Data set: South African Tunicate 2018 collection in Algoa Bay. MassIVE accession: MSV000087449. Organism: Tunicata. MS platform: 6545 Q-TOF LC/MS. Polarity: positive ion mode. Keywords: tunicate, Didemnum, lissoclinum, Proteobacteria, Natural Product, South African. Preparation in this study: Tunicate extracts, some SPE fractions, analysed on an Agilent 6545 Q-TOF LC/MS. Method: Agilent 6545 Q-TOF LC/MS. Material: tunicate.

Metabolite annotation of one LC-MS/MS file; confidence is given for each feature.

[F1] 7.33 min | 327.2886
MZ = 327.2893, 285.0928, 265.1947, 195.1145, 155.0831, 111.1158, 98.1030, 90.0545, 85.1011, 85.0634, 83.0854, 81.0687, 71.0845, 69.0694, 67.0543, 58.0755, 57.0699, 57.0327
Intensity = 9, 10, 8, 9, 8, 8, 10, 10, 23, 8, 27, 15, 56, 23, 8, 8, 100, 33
ion = C20H39O3+ precursor, -, -, -, -, C8H15+, -, -, C6H13+, -, C6H11+, -, -, C5H9+, C5H7+, -, C4H9+, C3H5O+
ID: Ion formula C20H39O3+; adduct and structure open. Class: Glycerolipids.

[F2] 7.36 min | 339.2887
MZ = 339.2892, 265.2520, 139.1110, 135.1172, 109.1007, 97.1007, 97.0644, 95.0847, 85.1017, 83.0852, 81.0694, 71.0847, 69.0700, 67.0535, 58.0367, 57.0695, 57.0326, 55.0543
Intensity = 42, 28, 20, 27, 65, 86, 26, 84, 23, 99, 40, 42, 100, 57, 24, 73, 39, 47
ion = C21H39O3+ precursor, C18H33O+ loss of C3H6O2, C9H15O+, C10H15+, C8H13+, C7H13+, C6H9O+, C7H11+, C6H13+, C6H11+, C6H9+, C5H11+, C5H9+, C5H7+, -, C4H9+, C3H5O+, C4H7+
ID: Ion formula C21H39O3+; adduct and structure open. Class: Glycerolipids.

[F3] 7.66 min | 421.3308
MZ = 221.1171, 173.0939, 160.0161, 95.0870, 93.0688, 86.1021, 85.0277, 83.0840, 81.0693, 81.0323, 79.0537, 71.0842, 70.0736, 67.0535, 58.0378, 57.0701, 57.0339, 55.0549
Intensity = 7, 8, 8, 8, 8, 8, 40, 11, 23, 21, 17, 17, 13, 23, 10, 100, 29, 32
ion = C13H17O3+, -, -, -, -, -, C4H5O2+, -, C6H9+, -, C6H7+, -, -, C5H7+, -, C4H9+, C3H5O+, C4H7+
ID: Ion formula C26H45O4+; adduct and structure open.

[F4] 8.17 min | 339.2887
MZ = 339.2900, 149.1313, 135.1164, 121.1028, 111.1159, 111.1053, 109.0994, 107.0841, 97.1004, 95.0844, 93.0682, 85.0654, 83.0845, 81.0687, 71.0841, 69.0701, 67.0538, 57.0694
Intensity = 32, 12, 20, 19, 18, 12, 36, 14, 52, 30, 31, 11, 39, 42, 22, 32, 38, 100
ion = C21H39O3+ precursor, -, C10H15+, -, C8H15+, -, -, -, C7H13+, -, -, C5H9O+, C6H11+, -, -, C5H9+, C5H7+, C4H9+
ID: Ion formula C21H39O3+; adduct and structure open.

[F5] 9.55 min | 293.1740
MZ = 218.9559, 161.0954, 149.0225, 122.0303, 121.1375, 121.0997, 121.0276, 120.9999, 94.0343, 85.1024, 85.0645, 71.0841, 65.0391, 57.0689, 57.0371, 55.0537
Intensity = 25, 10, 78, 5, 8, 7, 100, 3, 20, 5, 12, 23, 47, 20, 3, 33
ion = -, C11H13O+, C8H5O3+, -, -, -, C7H5O2+, -, -, -, C5H9O+, -, C5H5+, C4H9+, -, C4H7+
ID: Ion C17H25O4+, likely [M+H]+ of C17H24O4; structure open. Class: Benzene and substituted derivatives.
Ranked candidates for C17H24O4 [M+H]+: monoisononyl phthalate, CC(C)CCCCCCOC(=O)c1ccccc1C(=O)O: 12%; 2-nonoxycarbonylbenzoic acid, CCCCCCCCCOC(=O)c1ccccc1C(=O)O: 8%; other: 80%

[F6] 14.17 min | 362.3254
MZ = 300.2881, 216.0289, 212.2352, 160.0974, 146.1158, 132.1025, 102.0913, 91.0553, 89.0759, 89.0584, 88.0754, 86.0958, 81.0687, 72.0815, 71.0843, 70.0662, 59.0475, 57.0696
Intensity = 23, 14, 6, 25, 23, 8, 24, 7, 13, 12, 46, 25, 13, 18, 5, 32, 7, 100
ion = C18H38NO2+ loss of C2H6O2, -, -, C7H14NO3+, -, C6H14NO2+, C5H12NO+, -, -, -, C4H10NO+, C5H12N+, -, C4H10N+, -, -, -, C4H9+
ID: Ion formula C20H44NO4+; adduct and structure open.
Ranked candidates: CCCCCCCCCCCCN(CCOCCO)CCOCCO as [M+H]+: 22%; CCCCCCCCCCCC[N+](CCO)(CCO)CCOCCO as [M]+ (in silico): 7%; other: 71%

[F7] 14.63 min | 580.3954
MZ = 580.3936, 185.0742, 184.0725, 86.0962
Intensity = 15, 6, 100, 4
ion = C29H59NO8P+ precursor, -, C5H15NO4P+, -
ID: Ion formula C29H59NO8P+; adduct and structure open. Class: Glycerophospholipids.

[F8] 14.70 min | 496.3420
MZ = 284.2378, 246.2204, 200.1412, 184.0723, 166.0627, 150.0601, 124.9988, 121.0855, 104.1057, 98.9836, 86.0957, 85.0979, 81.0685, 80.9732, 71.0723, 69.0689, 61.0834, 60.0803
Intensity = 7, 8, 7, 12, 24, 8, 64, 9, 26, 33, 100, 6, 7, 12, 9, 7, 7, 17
ion = -, C17H28N+, -, C5H15NO4P+, C5H13NO3P+, -, C2H6O4P+, C5H13O3+, -, H4O4P+, C5H12N+, -, -, H2O3P+, -, C5H9+, -, C3H10N+
ID: Ion formula C24H51NO7P+; adduct and structure open.
